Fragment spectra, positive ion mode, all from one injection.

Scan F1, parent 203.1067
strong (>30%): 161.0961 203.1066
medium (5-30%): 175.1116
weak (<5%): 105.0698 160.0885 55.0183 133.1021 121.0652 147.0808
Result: Ion formula C13H15O2+; adduct and structure open. tR 5.2 min.
Peak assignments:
- m/z 105.0698 C8H9+ loss of C5H6O2
- m/z 161.0961 C11H13O+ loss of C2H2O
- m/z 175.1116 C12H15O+ loss of CO
- m/z 203.1066 C13H15O2+ (precursor)

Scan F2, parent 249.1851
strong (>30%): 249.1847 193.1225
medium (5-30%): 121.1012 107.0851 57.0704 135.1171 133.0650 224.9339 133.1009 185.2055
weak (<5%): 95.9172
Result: Likely formula C16H24O2 ([M+H]+, ion C16H25O2+). tR 5.2 min.
Peak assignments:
- m/z 57.0704 C4H9+ loss of C12H16O2
- m/z 107.0851 C8H11+ loss of C8H14O2
- m/z 121.1012 C9H13+ loss of C7H12O2
- m/z 133.0650 C9H9O+ loss of C7H16O
- m/z 133.1009 C10H13+ loss of C6H12O2
- m/z 135.1171 C10H15+ loss of C6H10O2
- m/z 193.1225 C12H17O2+ loss of C4H8
- m/z 249.1847 C16H25O2+ (precursor)
Chance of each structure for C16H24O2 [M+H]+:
- 3',5'-Bis(tert-butyl)-4'-hydroxyacetophenone, CC(=O)c1cc(C(C)(C)C)c(O)c(C(C)(C)C)c1, p=15%
- butyl 2,3,4,5,6-pentamethylbenzoate, CCCCOC(=O)c1c(C)c(C)c(C)c(C)c1C, p=4%
- not listed, p=81%

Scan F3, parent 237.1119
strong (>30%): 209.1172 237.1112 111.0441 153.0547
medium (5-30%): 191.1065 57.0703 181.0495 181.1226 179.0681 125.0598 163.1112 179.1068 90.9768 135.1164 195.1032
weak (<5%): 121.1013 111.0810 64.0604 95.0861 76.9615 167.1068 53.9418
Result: Ion formula C13H17O4+; adduct and structure open. tR 4.9 min.
Peak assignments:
- m/z 57.0703 C4H9+ loss of C9H8O4
- m/z 95.0861 C7H11+ loss of C6H6O4
- m/z 111.0441 C6H7O2+ loss of C7H10O2
- m/z 111.0810 C7H11O+ loss of C6H6O3
- m/z 121.1013 C9H13+ loss of C4H4O4
- m/z 125.0598 C7H9O2+ loss of C6H8O2
- m/z 135.1164 C10H15+ loss of C3H2O4
- m/z 153.0547 C8H9O3+ loss of C5H8O
- m/z 163.1112 C11H15O+ loss of C2H2O3
- m/z 179.1068 C11H15O2+ loss of C2H2O2
- m/z 181.0495 C9H9O4+ loss of C4H8
- m/z 181.1226 C11H17O2+ loss of C2O2
- m/z 191.1065 C12H15O2+ loss of CH2O2
- m/z 209.1172 C12H17O3+ loss of CO
- m/z 237.1112 C13H17O4+ (precursor)
Chance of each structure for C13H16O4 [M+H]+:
- CC1(C)CC(=O)C2=C(C1)OC1OC(=O)CC21C, p=11%
- CC1(C)CC(=O)C2=C(C1)OC1(CCC(=O)O1)C2, p=6%
- not listed, p=83%

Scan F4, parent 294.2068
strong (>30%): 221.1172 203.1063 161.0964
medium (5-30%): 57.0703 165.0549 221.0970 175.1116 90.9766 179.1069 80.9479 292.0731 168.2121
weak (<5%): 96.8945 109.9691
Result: Ion formula C17H28NO3+; adduct and structure open. tR 5.2 min.
Peak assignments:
- m/z 57.0703 C4H9+
- m/z 161.0964 C11H13O+ loss of C6H15NO2
- m/z 165.0549 C9H9O3+ loss of C8H19N
- m/z 175.1116 C12H15O+ loss of C5H13NO2
- m/z 179.1069 C11H15O2+ loss of C6H13NO
- m/z 221.1172 C13H17O3+ loss of C4H11N

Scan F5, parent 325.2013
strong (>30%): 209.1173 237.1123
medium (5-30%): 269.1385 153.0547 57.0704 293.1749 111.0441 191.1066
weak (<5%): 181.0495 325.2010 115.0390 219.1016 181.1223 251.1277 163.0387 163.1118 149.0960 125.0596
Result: Best ion formula, uncertain: C18H29O5+. tR 4.9 min.
Peak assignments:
- m/z 57.0704 C4H9+
- m/z 111.0441 C6H7O2+
- m/z 153.0547 C8H9O3+ loss of C10H20O2
- m/z 181.0495 C9H9O4+ loss of C9H20O
- m/z 191.1066 C12H15O2+ loss of C6H14O3
- m/z 209.1173 C12H17O3+ loss of C6H12O2
- m/z 237.1123 C13H17O4+ loss of C5H12O
- m/z 269.1385 C14H21O5+ loss of C4H8
- m/z 293.1749 C17H25O4+ loss of CH4O
- m/z 325.2010 C18H29O5+ (precursor)

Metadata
Organism: Homo sapiens
Instrument: Q Exactive
Material: plasma
Clinical group: osteoarthritis
Study: 05122022 Osteoarthritis plasma
Keywords: plasma, arthritis
